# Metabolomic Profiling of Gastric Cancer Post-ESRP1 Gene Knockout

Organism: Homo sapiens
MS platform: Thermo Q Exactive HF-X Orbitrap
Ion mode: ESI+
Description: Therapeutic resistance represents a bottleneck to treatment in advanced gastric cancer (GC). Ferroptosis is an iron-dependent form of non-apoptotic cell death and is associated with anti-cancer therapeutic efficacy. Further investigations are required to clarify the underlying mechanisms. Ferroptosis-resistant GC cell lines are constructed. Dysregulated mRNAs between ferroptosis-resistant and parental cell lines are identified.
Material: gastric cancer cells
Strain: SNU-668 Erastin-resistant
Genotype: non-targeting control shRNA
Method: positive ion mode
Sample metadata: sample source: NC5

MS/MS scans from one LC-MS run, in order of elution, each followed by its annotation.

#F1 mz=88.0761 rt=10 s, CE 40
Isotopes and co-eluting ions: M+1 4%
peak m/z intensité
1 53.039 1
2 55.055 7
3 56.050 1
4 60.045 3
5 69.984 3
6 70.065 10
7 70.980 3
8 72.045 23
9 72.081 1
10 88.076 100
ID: The ion is C4H10NO+.
Fragment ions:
  56.050: C3H6N+ (loss of CH4O)
  60.045: C2H6NO+ (loss of C2H4)
  70.065: C4H8N+ (loss of H2O)
  72.045: C3H6NO+ (loss of CH4)
  88.076: precursor
Possible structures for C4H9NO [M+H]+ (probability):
  0.34 Isobutyramide, CC(C)C(N)=O
  0.17 Dimethylacetamide, CC(=O)N(C)C
  0.13 Butyramide, CCCC(N)=O
  0.04 2-amino-2-methylcyclopropan-1-ol, CC1(N)CC1O
  0.04 butanal oxime, CCCC=NO
  0.28 none of these

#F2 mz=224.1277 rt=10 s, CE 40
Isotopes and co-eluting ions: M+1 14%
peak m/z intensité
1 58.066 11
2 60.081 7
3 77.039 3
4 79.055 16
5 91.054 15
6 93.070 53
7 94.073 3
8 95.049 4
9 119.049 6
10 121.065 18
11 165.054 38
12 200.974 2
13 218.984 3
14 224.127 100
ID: The ion is C12H18NO3+.
Fragment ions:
  58.066: C3H8N+
  60.081: C3H10N+
  77.039: C6H5+
  79.055: C6H7+
  91.054: C7H7+
  93.070: C7H9+
  95.049: C6H7O+
  119.049: C8H7O+
  121.065: C8H9O+
  165.054: C9H9O3+ (loss of C3H9N)
  224.127: precursor
Possible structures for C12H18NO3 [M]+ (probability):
  0.10 tyrosine betaine, C[N+](C)(C)C(Cc1ccc(O)cc1)C(=O)O
  0.05 C[N+](C)(C)CC(OC(=O)O)c1ccccc1 (in silico)
  0.85 none of these

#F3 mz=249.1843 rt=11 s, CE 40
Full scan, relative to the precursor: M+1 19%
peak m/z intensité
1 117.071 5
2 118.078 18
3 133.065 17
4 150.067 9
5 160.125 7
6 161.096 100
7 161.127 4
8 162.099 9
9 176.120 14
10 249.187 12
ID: The ion is C16H25O2+.
Fragment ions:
  118.078: C9H10+•
  133.065: C9H9O+
  161.096: C11H13O+ (loss of C5H12O)
  176.120: C12H16O+•
  249.187: precursor

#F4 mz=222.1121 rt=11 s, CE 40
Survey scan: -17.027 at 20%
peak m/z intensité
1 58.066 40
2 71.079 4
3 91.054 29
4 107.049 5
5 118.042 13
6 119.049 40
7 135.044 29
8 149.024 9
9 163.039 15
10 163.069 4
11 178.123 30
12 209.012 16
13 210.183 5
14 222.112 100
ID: The ion is C12H16NO3+.
Fragment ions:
  58.066: C3H8N+
  91.054: C7H7+
  107.049: C7H7O+
  118.042: C8H6O+•
  119.049: C8H7O+
  135.044: C8H7O2+ (loss of C4H9NO)
  149.024: C8H5O3+ (loss of C4H11N)
  163.039: C9H7O3+ (loss of C3H9N)
  178.123: C11H16NO+ (loss of CO2)
  222.112: precursor

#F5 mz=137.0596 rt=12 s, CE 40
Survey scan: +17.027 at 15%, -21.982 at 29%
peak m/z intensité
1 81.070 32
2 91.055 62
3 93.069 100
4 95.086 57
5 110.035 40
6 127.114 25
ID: C8H9O2+; most likely C8H8O2 as [M+H]+. No structure assigned.
Fragment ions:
  81.070: C6H9+ (loss of C2O2)
  91.055: C7H7+ (loss of CH2O2)
  93.069: C7H9+ (loss of CO2)
Possible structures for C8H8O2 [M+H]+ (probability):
  0.17 4-Methylbenzoic acid, Cc1ccc(C(=O)O)cc1
  0.07 Phenylacetic acid, O=C(O)Cc1ccccc1
  0.07 o-Toluic acid, Cc1ccccc1C(=O)O
  0.03 Methyl benzoate, COC(=O)c1ccccc1
  0.66 none of these
